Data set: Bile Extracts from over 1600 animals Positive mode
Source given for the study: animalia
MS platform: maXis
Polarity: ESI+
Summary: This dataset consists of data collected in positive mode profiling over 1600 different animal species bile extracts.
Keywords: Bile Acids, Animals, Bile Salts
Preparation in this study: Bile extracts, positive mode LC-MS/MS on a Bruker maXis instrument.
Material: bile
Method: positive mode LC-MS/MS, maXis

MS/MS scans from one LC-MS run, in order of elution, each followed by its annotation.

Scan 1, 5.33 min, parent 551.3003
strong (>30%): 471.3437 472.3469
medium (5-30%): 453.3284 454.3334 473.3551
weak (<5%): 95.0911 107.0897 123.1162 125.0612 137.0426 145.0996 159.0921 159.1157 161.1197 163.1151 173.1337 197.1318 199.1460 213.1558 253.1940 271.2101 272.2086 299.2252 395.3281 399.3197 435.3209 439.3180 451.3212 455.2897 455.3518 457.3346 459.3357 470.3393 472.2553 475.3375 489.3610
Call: Ion C28H48NaO7S+, likely [M+Na]+ of C28H48O7S; structure open. Likely class: Steroids and steroid derivatives.
Peak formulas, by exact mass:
- 471.3437: C28H48NaO4+ loss of SO3

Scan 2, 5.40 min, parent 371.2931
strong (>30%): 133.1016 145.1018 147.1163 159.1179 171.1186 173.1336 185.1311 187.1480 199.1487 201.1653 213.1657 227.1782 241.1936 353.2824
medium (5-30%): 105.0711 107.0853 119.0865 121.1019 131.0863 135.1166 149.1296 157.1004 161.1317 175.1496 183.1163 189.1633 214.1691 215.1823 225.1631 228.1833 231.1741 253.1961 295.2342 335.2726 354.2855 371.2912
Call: The ion is C25H39O2+. Likely class: Steroids and steroid derivatives.
Peak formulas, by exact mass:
- 105.0711: C8H9+
- 107.0853: C8H11+
- 119.0865: C9H11+
- 121.1019: C9H13+
- 131.0863: C10H11+
- 133.1016: C10H13+
- 135.1166: C10H15+
- 145.1018: C11H13+
- 147.1163: C11H15+
- 157.1004: C12H13+
- 159.1179: C12H15+
- 161.1317: C12H17+
- 173.1336: C13H17+
- 175.1496: C13H19+
- 183.1163: C14H15+
- 185.1311: C14H17+
- 187.1480: C14H19+
- 189.1633: C14H21+
- 199.1487: C15H19+
- 201.1653: C15H21+
- 225.1631: C17H21+
- 227.1782: C17H23+
- 231.1741: C16H23O+
- 241.1936: C18H25+
- 253.1961: C19H25+
- 335.2726: C25H35+ loss of 2 H2O
- 353.2824: C25H37O+ loss of H2O
- 371.2912: C25H39O2+ precursor
Possible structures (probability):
- 26,27-dinor-3,6,12-trihydroxy-5-cholestan-24-one, CC(=O)CCC(C)C1CCC2C3C(O)CC4CC(O)CCC4(C)C3CC(O)C12C as [M+H-2H2O]+: 11%
- CC(C=O)CC(C)C1CCC2C3C(O)CC4CC(O)CCC4(C)C3CC(O)C12C as [M+H-2H2O]+: 7%
- CC(=O)CCC(C)C1CCC2=C3CCC4CC(O)CCC4(C)C3CC(O)C21C as [M+H-H2O]+: 6%
- other: 76%

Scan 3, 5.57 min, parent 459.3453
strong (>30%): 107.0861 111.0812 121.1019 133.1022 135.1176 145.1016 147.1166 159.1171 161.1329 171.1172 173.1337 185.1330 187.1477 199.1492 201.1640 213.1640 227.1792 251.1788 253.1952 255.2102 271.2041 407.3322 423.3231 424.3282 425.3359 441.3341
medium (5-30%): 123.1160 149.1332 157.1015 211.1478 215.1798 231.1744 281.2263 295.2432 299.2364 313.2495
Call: Level 3: related to the [M+H-2H2O]+ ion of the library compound, CC(CO)C(O)CCC(C)C1CCC2C3C(O)CC4CC(O)CCC4(C)C3CC(O)C12C, with +C2H2O (+42.0106 Da). Ion formula C29H47O4+. The formula is firmer than the structure.
Peak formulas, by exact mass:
- 107.0861: C8H11+
- 121.1019: C9H13+
- 133.1022: C10H13+
- 135.1176: C10H15+
- 145.1016: C11H13+
- 147.1166: C11H15+
- 149.1332: C11H17+
- 157.1015: C12H13+
- 159.1171: C12H15+
- 161.1329: C12H17+
- 171.1172: C13H15+
- 173.1337: C13H17+
- 185.1330: C14H17+
- 187.1477: C14H19+
- 199.1492: C15H19+
- 201.1640: C15H21+
- 211.1478: C16H19+
- 213.1640: C16H21+
- 215.1798: C16H23+
- 227.1792: C17H23+
- 231.1744: C16H23O+
- 253.1952: C19H25+
- 255.2102: C19H27+
- 271.2041: C19H27O+
- 281.2263: C21H29+
- 295.2432: C22H31+
- 299.2364: C21H31O+
- 423.3231: C29H43O2+ loss of 2 H2O
- 441.3341: C29H45O3+ loss of H2O

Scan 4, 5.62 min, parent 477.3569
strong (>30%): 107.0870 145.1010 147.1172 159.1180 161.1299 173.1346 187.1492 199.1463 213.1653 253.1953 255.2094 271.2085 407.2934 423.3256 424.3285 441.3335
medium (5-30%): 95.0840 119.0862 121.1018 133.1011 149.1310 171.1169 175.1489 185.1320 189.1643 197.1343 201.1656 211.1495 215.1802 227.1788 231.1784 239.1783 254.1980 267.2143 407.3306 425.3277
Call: Level 3: related to the [M+H-H2O]+ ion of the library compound, CC(CO)C(O)CCC(C)C1CCC2C3C(O)CC4CC(O)CCC4(C)C3CC(O)C12C, with +C2H2O (+42.0106 Da). Ion formula C29H49O5+. The link is tentative.
Peak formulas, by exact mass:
- 119.0862: C9H11+
- 121.1018: C9H13+
- 133.1011: C10H13+
- 145.1010: C11H13+
- 147.1172: C11H15+
- 149.1310: C11H17+
- 159.1180: C12H15+
- 171.1169: C13H15+
- 175.1489: C13H19+
- 185.1320: C14H17+
- 187.1492: C14H19+
- 189.1643: C14H21+
- 199.1463: C15H19+
- 211.1495: C16H19+
- 213.1653: C16H21+
- 215.1802: C16H23+
- 227.1788: C17H23+
- 239.1783: C18H23+
- 253.1953: C19H25+
- 255.2094: C19H27+
- 423.3256: C29H43O2+ loss of 3 H2O
- 441.3335: C29H45O3+ loss of 2 H2O

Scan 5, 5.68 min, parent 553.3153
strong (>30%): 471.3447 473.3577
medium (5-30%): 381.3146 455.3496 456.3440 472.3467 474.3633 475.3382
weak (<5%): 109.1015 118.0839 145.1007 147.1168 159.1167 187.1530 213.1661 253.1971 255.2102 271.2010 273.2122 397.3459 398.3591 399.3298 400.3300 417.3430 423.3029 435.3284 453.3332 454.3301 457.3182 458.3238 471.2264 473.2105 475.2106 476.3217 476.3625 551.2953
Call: Ion C28H50NaO7S+, likely [M+Na]+ of C28H50O7S; structure open. Likely class: Steroids and steroid derivatives.
Peak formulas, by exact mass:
- 455.3496: C28H48NaO3+ loss of H2O4S
- 457.3182: C25H45O7+ loss of C3H5NaS
- 471.3447: C28H48NaO4+ loss of H2O3S
- 473.3577: C28H50NaO4+ loss of SO3
- 475.3382: C27H48NaO5+ loss of CH2O2S

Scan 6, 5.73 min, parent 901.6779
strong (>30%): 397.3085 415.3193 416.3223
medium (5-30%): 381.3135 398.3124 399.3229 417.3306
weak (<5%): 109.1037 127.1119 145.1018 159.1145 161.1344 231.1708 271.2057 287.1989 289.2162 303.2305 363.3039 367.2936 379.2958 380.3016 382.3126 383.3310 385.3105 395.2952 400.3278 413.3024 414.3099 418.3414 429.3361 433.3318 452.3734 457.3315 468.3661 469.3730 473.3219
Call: The ion is C54H93O10+. Likely class: Steroids and steroid derivatives.
Peak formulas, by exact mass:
- 381.3135: C27H41O+
- 397.3085: C27H41O2+
- 399.3229: C27H43O2+
- 415.3193: C27H43O3+
Possible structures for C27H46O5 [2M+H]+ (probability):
- trihydroxycholestanoic acid, CC(CCCC(C)C1CCC2C3C(O)CC4CC(O)CCC4(C)C3CC(O)C12C)C(=O)O: 30%
- CCC1C(O)C2C(CC(O)C3(C)C(C(C)CC(C)C(=O)O)CCC23)C2(C)CCC(O)CC12: 6%
- CC(CCCC(C)C1CC(O)C2C3C(O)CC4CC(O)CCC4(C)C3CCC12C)C(=O)O: 4%
- other: 60%

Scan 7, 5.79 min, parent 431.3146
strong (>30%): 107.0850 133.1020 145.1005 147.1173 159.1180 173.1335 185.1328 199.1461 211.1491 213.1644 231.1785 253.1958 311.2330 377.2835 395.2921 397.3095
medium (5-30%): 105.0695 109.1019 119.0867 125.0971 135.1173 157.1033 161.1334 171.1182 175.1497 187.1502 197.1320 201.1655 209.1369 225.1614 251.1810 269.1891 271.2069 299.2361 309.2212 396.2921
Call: The ion is C27H43O4+.
Peak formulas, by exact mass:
- 105.0695: C8H9+
- 107.0850: C8H11+
- 109.1019: C8H13+
- 119.0867: C9H11+
- 125.0971: C8H13O+
- 133.1020: C10H13+
- 135.1173: C10H15+
- 145.1005: C11H13+
- 147.1173: C11H15+
- 159.1180: C12H15+
- 161.1334: C12H17+
- 171.1182: C13H15+
- 173.1335: C13H17+
- 185.1328: C14H17+
- 197.1320: C15H17+
- 199.1461: C15H19+
- 211.1491: C16H19+
- 213.1644: C16H21+
- 225.1614: C17H21+
- 253.1958: C19H25+
- 269.1891: C19H25O+
- 271.2069: C19H27O+
- 299.2361: C21H31O+
- 377.2835: C27H37O+ loss of 3 H2O
- 395.2921: C27H39O2+ loss of 2 H2O

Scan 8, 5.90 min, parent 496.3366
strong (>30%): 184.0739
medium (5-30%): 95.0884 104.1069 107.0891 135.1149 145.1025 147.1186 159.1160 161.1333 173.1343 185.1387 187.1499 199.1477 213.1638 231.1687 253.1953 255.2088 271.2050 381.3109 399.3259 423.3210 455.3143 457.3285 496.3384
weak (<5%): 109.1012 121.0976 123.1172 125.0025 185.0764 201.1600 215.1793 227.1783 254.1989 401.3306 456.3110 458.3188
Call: Level 3: LPC 16:0 | C24H50NO7P | [M+H]+. The spectrum gives chain length, not branching or attachment site.
Peak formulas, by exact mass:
- 104.1069: C5H14NO+
- 109.1012: C8H13+
- 123.1172: C9H15+
- 145.1025: C11H13+
- 159.1160: C12H15+
- 161.1333: C12H17+
- 199.1477: C15H19+
- 213.1638: C16H21+
- 215.1793: C16H23+
- 227.1783: C17H23+
- 253.1953: C19H25+
- 255.2088: C19H27+
- 271.2050: C19H27O+
- 381.3109: C20H46O4P+
- 423.3210: C22H48O5P+ loss of C2H3NO2
- 455.3143: C22H48O7P+ loss of C2H3N
- 456.3110: C21H47NO7P+ loss of C3H4
- 457.3285: C22H50O7P+ loss of C2HN
- 496.3384: C24H51NO7P+ precursor

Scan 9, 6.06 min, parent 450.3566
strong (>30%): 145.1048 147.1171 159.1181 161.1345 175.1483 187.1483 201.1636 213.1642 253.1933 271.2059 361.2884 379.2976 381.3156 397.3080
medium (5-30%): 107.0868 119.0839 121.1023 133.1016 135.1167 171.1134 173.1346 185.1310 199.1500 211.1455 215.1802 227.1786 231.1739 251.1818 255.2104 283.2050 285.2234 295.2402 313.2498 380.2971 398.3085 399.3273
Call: The ion is C27H48NO4+. Likely class: Steroids and steroid derivatives.
Peak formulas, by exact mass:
- 107.0868: C8H11+
- 119.0839: C9H11+
- 121.1023: C9H13+
- 133.1016: C10H13+
- 135.1167: C10H15+
- 147.1171: C11H15+
- 159.1181: C12H15+
- 175.1483: C13H19+
- 185.1310: C14H17+
- 187.1483: C14H19+
- 201.1636: C15H21+
- 213.1642: C16H21+
- 215.1802: C16H23+
- 227.1786: C17H23+
- 231.1739: C16H23O+
- 361.2884: C27H37+ loss of H11NO4
- 379.2976: C27H39O+ loss of H9NO3
- 380.2971: C26H38NO+ loss of CH10O3
- 397.3080: C27H41O2+ loss of 2 H2O + NH3

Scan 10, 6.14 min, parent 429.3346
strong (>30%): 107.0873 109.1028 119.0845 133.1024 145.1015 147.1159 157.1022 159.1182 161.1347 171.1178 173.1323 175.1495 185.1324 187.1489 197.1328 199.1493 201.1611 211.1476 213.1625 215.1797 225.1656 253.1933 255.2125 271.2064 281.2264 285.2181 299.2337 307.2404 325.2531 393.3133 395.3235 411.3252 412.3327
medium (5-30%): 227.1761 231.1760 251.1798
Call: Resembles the [M+H-2H2O]+ spectrum of 5beta-Cholestane-3alpha,7alpha,12alpha,26-tetrol (CC(CO)CCCC(C)C1CCC2C3C(O)CC4CC(O)CCC4(C)C3CC(O)C12C, m/z 401.3414); the precursor differs by +CO. That gives C28H45O3+. The scaffold is a hypothesis.
Peak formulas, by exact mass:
- 119.0845: C9H11+
- 133.1024: C10H13+
- 145.1015: C11H13+
- 147.1159: C11H15+
- 157.1022: C12H13+
- 171.1178: C13H15+
- 173.1323: C13H17+
- 175.1495: C13H19+
- 185.1324: C14H17+
- 187.1489: C14H19+
- 197.1328: C15H17+
- 199.1493: C15H19+
- 211.1476: C16H19+
- 213.1625: C16H21+
- 215.1797: C16H23+
- 225.1656: C17H21+
- 231.1760: C16H23O+
- 253.1933: C19H25+
- 255.2125: C19H27+
- 281.2264: C21H29+
- 285.2181: C20H29O+
- 299.2337: C21H31O+
- 325.2531: C23H33O+
- 393.3133: C28H41O+ loss of 2 H2O
- 411.3252: C28H43O2+ loss of H2O

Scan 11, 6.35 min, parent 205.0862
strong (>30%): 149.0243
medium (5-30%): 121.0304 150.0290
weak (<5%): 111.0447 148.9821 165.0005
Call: The ion is C12H13O3+.
Peak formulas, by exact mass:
- 111.0447: C6H7O2+ loss of C6H6O
- 149.0243: C8H5O3+ loss of C4H8
Possible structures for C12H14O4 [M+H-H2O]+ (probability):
- Monobutyl phthalate, CCCCOC(=O)c1ccccc1C(=O)O: 42%
- other: 58%

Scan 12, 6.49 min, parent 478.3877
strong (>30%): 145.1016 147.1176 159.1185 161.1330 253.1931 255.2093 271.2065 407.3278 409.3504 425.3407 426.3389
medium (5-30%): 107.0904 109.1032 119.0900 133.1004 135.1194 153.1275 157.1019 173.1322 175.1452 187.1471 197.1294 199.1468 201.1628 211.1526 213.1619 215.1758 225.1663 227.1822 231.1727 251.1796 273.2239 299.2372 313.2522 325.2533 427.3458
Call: The ion is C29H52NO4+. Likely class: Steroids and steroid derivatives.
Peak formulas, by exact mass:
- 133.1004: C10H13+
- 145.1016: C11H13+
- 147.1176: C11H15+
- 153.1275: C10H17O+
- 157.1019: C12H13+
- 161.1330: C12H17+
- 173.1322: C13H17+
- 187.1471: C14H19+
- 199.1468: C15H19+
- 201.1628: C15H21+
- 213.1619: C16H21+
- 231.1727: C16H23O+
- 251.1796: C19H23+
- 253.1931: C19H25+
- 255.2093: C19H27+
- 407.3278: C29H43O+ loss of H9NO3
- 425.3407: C29H45O2+ loss of 2 H2O + NH3
- 426.3389: C28H44NO2+ loss of CH8O2

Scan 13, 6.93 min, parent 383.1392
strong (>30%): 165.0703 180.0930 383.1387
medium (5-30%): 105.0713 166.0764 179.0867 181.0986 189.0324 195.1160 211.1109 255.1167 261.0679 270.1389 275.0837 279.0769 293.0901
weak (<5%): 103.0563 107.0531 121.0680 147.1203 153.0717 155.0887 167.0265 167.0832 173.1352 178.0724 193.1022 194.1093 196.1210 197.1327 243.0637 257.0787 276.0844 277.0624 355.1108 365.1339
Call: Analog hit: Tri-o-tolyl phosphate | Cc1ccccc1OP(=O)(Oc1ccccc1C)Oc1ccccc1C | [M+H]+ | delta +14.0157 | +CH2. That gives C22H23O4P ([M+H]+). The link is tentative.
Peak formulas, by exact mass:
- 165.0703: C13H9+
- 167.0832: C6H16O3P+
- 179.0867: C14H11+
- 193.1022: C15H13+
- 255.1167: C20H15+
- 277.0624: C14H14O4P+
- 279.0769: C14H16O4P+
- 383.1387: C22H24O4P+ precursor

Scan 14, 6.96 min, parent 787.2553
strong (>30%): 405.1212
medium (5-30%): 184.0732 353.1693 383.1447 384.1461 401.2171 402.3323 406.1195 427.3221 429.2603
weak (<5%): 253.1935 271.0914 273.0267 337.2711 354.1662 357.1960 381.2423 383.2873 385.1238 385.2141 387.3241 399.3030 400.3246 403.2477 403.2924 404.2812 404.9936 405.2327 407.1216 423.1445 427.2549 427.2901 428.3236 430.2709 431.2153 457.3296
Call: Ion C44H46NaO8P2+, likely [2M+Na]+ of C22H23O4P; structure open. Likely class: Organic phosphoric acids and derivatives. This ion alone may not settle the call.

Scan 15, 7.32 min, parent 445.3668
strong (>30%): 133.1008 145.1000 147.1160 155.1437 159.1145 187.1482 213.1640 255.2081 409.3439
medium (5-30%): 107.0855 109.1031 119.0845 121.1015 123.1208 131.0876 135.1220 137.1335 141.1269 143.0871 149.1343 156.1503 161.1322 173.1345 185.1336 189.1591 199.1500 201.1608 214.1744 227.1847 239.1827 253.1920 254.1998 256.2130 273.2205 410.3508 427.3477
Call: Best ion formula, uncertain: C29H49O3+. Likely class: Steroids and steroid derivatives.
Peak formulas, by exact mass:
- 107.0855: C8H11+
- 119.0845: C9H11+
- 121.1015: C9H13+
- 133.1008: C10H13+
- 137.1335: C10H17+
- 141.1269: C9H17O+
- 145.1000: C11H13+
- 147.1160: C11H15+
- 155.1437: C10H19O+
- 161.1322: C12H17+
- 185.1336: C14H17+
- 187.1482: C14H19+
- 213.1640: C16H21+
- 255.2081: C19H27+
- 273.2205: C19H29O+
- 409.3439: C29H45O+ loss of 2 H2O

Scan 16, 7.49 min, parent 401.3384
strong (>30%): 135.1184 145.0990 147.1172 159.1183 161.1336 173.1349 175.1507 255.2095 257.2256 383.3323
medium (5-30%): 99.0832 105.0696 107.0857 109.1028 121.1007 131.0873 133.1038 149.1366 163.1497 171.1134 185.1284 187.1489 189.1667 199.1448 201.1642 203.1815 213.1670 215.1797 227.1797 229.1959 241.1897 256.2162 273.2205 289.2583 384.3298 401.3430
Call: The ion is C27H45O2+. Likely class: Steroids and steroid derivatives.
Peak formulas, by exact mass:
- 105.0696: C8H9+
- 107.0857: C8H11+
- 121.1007: C9H13+
- 147.1172: C11H15+
- 161.1336: C12H17+
- 187.1489: C14H19+
- 201.1642: C15H21+
- 215.1797: C16H23+
- 227.1797: C17H23+
- 229.1959: C17H25+
- 255.2095: C19H27+
- 257.2256: C19H29+
- 273.2205: C19H29O+
- 383.3323: C27H43O+ loss of H2O
- 401.3430: C27H45O2+ precursor

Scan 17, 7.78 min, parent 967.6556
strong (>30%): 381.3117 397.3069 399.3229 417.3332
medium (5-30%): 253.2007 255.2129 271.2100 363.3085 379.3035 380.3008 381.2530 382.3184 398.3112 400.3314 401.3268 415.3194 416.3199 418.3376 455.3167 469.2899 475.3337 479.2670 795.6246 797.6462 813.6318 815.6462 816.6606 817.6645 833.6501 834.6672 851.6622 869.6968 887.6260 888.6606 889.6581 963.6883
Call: Not annotated.

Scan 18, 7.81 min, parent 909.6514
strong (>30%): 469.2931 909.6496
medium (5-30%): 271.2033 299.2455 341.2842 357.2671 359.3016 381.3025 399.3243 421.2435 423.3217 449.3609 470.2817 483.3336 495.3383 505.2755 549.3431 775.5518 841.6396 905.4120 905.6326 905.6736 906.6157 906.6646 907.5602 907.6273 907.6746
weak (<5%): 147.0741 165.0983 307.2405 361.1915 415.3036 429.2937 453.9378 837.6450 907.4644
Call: No confident match or formula.

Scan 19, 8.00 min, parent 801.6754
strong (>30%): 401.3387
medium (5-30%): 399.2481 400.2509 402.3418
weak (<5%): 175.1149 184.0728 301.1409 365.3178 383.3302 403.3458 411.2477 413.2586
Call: The ion is C54H89O4+. Likely class: Steroids and steroid derivatives.
Peak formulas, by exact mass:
- 383.3302: C27H43O+
- 401.3387: C27H45O2+
